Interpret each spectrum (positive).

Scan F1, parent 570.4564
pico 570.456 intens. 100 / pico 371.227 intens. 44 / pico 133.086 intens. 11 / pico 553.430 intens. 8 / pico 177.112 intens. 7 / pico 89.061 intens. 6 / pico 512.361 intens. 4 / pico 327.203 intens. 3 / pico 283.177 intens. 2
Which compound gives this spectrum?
C29H64NO9+; most likely C29H60O9 as [M+NH4]+. No structure assigned. Class: Organooxygen compounds. Confidence 0.96. RT 2.1 min.
Peak formulas, by exact mass: 570.456 = C29H64NO9+ precursor; 553.430 = C29H61O9+ (loss of NH3); 371.227 = C16H35O9+; 327.203 = C14H31O8+; 177.112 = C8H17O4+; 133.086 = C6H13O3+; 89.061 = C4H9O2+
Structure candidates for C29H60O9 [M+NH4]+, most likely first: CCCCCCCCCCCC(C)OCCOCCOCCOCCOCCOCCOCCOCCO, p=0.23; CCCCCCCCCCCCCOCCOCCOCCOCCOCCOCCOCCOCCO, p=0.06; CCCCCCC(CCCCCC)OCCOCCOCCOCCOCCOCCOCCOCCO (in silico), p=0.03; none of these, p=0.68

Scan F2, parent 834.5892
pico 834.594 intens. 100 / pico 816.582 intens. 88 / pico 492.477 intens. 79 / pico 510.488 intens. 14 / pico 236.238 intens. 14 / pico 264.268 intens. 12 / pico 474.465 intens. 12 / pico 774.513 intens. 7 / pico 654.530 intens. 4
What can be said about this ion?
Tentative: Hex2Cer 32:1;O2 (C44H83NO13, [M+H]+). Sum composition; the individual chains are not resolved. (dihexosylceramide). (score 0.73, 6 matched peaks). RT 5.3 min.
Peak formulas, by exact mass: 834.594 = C44H84NO13+ precursor; 816.582 = C44H82NO12+ (loss of H2O); 474.465 = C32H60NO+; 264.268 = C18H34N+; 236.238 = C16H30N+

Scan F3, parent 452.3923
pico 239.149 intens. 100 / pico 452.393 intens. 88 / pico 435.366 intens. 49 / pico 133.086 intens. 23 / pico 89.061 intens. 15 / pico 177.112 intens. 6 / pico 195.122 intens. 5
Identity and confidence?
C24H54NO6+; most likely C24H50O6 as [M+NH4]+. No structure assigned. Class: Organooxygen compounds. Confidence 0.98. RT 2.7 min.
Peak formulas, by exact mass: 452.393 = C24H54NO6+ precursor; 435.366 = C24H51O6+ (loss of NH3); 239.149 = C10H23O6+; 195.122 = C8H19O5+
Structure candidates for C24H50O6 [M+NH4]+, most likely first: CCCCCCCCCCCCCCOCCOCCOCCOCCOCCO, p=0.43; CCCCCCCCCCCCC(C)OCCOCCOCCOCCOCCO (in silico), p=0.05; none of these, p=0.52

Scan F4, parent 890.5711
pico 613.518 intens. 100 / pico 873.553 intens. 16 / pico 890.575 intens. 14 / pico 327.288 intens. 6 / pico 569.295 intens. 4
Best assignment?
Fragments are those of a phosphatidylinositol. Mass fits PI 37:4, C46H81O13P, as [M+NH4]+. RT 5.7 min.
Peak formulas, by exact mass: 890.575 = C46H85NO13P+ precursor; 873.553 = C46H82O13P+ (loss of NH3); 613.518 = C40H69O4+; 327.288 = C20H39O3+

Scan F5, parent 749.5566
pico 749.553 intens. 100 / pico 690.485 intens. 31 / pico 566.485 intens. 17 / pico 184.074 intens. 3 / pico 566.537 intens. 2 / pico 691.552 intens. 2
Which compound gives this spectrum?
C41H79N2NaO6P+; most likely C41H79N2O6P as [M+Na]+. No structure assigned. Class: Sphingolipids. Confidence 0.99. RT 5.6 min.
Peak formulas, by exact mass: 749.553 = C41H79N2NaO6P+ precursor; 690.485 = C38H70NNaO6P+ (loss of C3H9N)

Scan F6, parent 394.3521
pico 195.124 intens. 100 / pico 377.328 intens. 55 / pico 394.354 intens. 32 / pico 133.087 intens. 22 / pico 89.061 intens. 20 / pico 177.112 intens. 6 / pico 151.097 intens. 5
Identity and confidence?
C21H48NO5+; most likely C21H44O5 as [M+NH4]+. No structure assigned. Class: Organooxygen compounds. Confidence 0.95. RT 2.2 min.
Peak formulas, by exact mass: 394.354 = C21H48NO5+ precursor; 377.328 = C21H45O5+ (loss of NH3); 195.124 = C8H19O5+; 151.097 = C6H15O4+
Structure candidates for C21H44O5 [M+NH4]+, most likely first: 2-[2-[2-(2-tridecoxyethoxy)ethoxy]ethoxy]ethanol, CCCCCCCCCCCCCOCCOCCOCCOCCO, p=0.26; 2-[2-[2-[2-(11-methyldodecoxy)ethoxy]ethoxy]ethoxy]ethanol, CC(C)CCCCCCCCCCOCCOCCOCCOCCO, p=0.03; none of these, p=0.71

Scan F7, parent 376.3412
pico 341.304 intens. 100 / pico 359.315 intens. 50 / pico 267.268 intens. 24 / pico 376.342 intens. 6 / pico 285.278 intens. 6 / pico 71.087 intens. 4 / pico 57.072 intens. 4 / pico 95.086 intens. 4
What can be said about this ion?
Composition C21H46NO4+; not identified further. Confidence 1.00. RT 3.7 min.
Peak formulas, by exact mass: 376.342 = C21H46NO4+ precursor; 359.315 = C21H43O4+ (loss of NH3); 341.304 = C21H41O3+ (loss of H2O + NH3); 285.278 = C18H37O2+ (loss of C3H9NO2); 267.268 = C18H35O+

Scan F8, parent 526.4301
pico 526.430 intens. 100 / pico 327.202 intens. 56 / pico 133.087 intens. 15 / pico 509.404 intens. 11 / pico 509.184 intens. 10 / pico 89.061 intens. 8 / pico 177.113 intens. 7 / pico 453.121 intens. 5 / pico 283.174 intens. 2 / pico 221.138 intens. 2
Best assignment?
C27H60NO8+; most likely C27H56O8 as [M+NH4]+. No structure assigned. Class: Organooxygen compounds. Confidence 0.92. RT 2.1 min.
Peak formulas, by exact mass: 526.430 = C27H60NO8+ precursor; 509.404 = C27H57O8+ (loss of NH3); 327.202 = C14H31O8+; 283.174 = C12H27O7+

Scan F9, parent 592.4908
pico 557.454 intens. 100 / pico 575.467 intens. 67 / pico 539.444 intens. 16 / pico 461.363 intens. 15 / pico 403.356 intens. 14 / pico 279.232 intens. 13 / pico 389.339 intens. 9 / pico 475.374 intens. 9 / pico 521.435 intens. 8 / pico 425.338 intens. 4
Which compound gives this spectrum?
C36H66NO5+; most likely C36H62O5 as [M+NH4]+. No structure assigned. Confidence 0.93. RT 2.6 min.
Peak formulas, by exact mass: 575.467 = C36H63O5+ (loss of NH3); 557.454 = C36H61O4+ (loss of H2O + NH3); 539.444 = C36H59O3+ (loss of 2 H2O + NH3); 521.435 = C36H57O2+ (loss of H9NO3); 461.363 = C29H49O4+; 403.356 = C27H47O2+; 279.232 = C18H31O2+

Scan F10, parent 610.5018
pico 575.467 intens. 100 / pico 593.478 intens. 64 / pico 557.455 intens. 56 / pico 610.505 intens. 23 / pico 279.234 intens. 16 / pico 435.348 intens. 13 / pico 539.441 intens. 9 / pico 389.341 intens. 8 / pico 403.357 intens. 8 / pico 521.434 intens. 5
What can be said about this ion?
C36H68NO6+; most likely C36H64O6 as [M+NH4]+. No structure assigned. Confidence 0.98. RT 2.0 min.
Peak formulas, by exact mass: 610.505 = C36H68NO6+ precursor; 593.478 = C36H65O6+ (loss of NH3); 575.467 = C36H63O5+ (loss of H2O + NH3); 557.455 = C36H61O4+ (loss of 2 H2O + NH3); 521.434 = C36H57O2+ (loss of H11NO4); 435.348 = C27H47O4+; 403.357 = C27H47O2+; 389.341 = C26H45O2+; 279.234 = C18H31O2+

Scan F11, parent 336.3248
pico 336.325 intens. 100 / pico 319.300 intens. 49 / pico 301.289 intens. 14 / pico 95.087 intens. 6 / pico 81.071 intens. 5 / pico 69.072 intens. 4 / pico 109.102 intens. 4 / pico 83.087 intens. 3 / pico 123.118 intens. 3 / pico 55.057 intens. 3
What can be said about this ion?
Composition C22H42NO+; not identified further. Confidence 0.99. RT 3.9 min.
Peak formulas, by exact mass: 336.325 = C22H42NO+ precursor; 319.300 = C22H39O+ (loss of NH3); 301.289 = C22H37+ (loss of H2O + NH3); 123.118 = C9H15+; 109.102 = C8H13+; 83.087 = C6H11+

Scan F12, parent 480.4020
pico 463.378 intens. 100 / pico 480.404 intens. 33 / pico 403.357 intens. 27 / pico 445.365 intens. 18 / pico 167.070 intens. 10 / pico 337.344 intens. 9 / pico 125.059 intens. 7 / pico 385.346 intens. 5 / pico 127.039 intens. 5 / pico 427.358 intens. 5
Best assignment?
Composition C29H54NO4+; not identified further. Confidence 0.99. RT 5.0 min.
Peak formulas, by exact mass: 480.404 = C29H54NO4+ precursor; 463.378 = C29H51O4+ (loss of NH3); 427.358 = C29H47O2+ (loss of 2 H2O + NH3); 403.357 = C27H47O2+ (loss of C2H7NO2); 385.346 = C27H45O+ (loss of C2H9NO3); 167.070 = C9H11O3+; 127.039 = C6H7O3+; 125.059 = C7H9O2+

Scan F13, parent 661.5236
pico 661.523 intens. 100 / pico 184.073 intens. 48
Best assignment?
[M+H]+ of SM 31:1;O2, C36H73N2O6P (rule-based lipid annotation). Only the total of carbons and double bonds is known. RT 4.8 min.
Peak formulas, by exact mass: 661.523 = C36H74N2O6P+ precursor; 184.073 = C5H15NO4P+

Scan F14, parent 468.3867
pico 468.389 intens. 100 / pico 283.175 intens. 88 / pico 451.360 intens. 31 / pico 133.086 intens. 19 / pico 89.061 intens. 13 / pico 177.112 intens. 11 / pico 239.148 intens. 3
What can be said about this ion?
C24H54NO7+; most likely C24H50O7 as [M+NH4]+. No structure assigned. Class: Organooxygen compounds. Confidence 0.98. RT 1.8 min.
Peak formulas, by exact mass: 468.389 = C24H54NO7+ precursor; 283.175 = C12H27O7+
Structure candidates for C24H50O7 [M+NH4]+, most likely first: Hexaethylene glycol monododecyl ether, CCCCCCCCCCCCOCCOCCOCCOCCOCCOCCO, p=0.45; CCCCCCCCCCC(C)OCCOCCOCCOCCOCCOCCO (in silico), p=0.04; CCCCCCCC(CCCC)OCCOCCOCCOCCOCCOCCO, p=0.03; none of these, p=0.48

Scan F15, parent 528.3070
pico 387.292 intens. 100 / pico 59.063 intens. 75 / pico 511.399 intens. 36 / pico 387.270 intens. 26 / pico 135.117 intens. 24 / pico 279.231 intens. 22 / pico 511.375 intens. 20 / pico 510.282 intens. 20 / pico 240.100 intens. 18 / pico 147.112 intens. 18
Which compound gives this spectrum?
Lipid: LPE 22:5 (C27H46NO7P, [M+H]+). RT 1.6 min.
Peak formulas, by exact mass: 387.292 = C25H39O3+; 279.231 = C18H31O2+; 240.100 = C8H19NO5P+; 135.117 = C10H15+

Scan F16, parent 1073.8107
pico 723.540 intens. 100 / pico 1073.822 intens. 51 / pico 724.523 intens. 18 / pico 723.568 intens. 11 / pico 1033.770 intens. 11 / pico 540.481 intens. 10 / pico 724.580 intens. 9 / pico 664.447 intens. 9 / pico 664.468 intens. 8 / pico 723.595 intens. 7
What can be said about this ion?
Unknown. RT 5.4 min.

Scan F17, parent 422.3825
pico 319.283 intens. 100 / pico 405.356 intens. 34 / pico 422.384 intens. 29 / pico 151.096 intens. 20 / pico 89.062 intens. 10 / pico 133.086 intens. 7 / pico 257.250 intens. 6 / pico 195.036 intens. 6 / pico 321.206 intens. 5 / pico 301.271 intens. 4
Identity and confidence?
C23H52NO5+; most likely C23H48O5 as [M+NH4]+. No structure assigned. Class: Organooxygen compounds. Confidence 0.97. RT 2.9 min.
Peak formulas, by exact mass: 422.384 = C23H52NO5+ precursor; 405.356 = C23H49O5+ (loss of NH3); 319.283 = C18H39O4+; 151.096 = C6H15O4+

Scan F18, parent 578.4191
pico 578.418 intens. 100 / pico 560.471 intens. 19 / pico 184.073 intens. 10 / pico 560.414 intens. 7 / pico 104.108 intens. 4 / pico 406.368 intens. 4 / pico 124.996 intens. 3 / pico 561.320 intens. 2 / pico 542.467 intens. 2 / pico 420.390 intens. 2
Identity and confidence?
Level 3: LPC 22:1 | C30H60NO7P | [M+H]+. RT 3.5 min.
Peak formulas, by exact mass: 578.418 = C30H61NO7P+ precursor; 406.368 = C26H48NO2+; 184.073 = C5H15NO4P+; 104.108 = C5H14NO+

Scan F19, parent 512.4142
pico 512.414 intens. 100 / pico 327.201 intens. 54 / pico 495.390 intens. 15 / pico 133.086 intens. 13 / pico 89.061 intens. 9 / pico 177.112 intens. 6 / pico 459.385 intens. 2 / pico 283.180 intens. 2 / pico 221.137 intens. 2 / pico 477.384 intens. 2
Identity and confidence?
C26H58NO8+; most likely C26H54O8 as [M+NH4]+. No structure assigned. Confidence 0.97. RT 1.7 min.
Peak formulas, by exact mass: 512.414 = C26H58NO8+ precursor; 495.390 = C26H55O8+ (loss of NH3); 327.201 = C14H31O8+; 177.112 = C8H17O4+; 133.086 = C6H13O3+; 89.061 = C4H9O2+
Structure candidates for C26H54O8 [M+NH4]+, most likely first: Dodecylheptaglycol, CCCCCCCCCCCCOCCOCCOCCOCCOCCOCCOCCO, p=0.18; CCCCCCCCCCC(C)OCCOCCOCCOCCOCCOCCOCCO (in silico), p=0.07; CCCCCCCC(CCCC)OCCOCCOCCOCCOCCOCCOCCO, p=0.06; none of these, p=0.69

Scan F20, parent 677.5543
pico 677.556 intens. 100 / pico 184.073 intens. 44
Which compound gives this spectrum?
SM 32:0;O2, C37H77N2O6P, [M+H]+; sphingomyelin by its class-specific fragments. RT 5.5 min.
Peak formulas, by exact mass: 677.556 = C37H78N2O6P+ precursor; 184.073 = C5H15NO4P+

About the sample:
Organism: Homo sapiens
Run details: material: fasted plasma; clinical group: healthy control; method: positive mode QTOF
Dataset: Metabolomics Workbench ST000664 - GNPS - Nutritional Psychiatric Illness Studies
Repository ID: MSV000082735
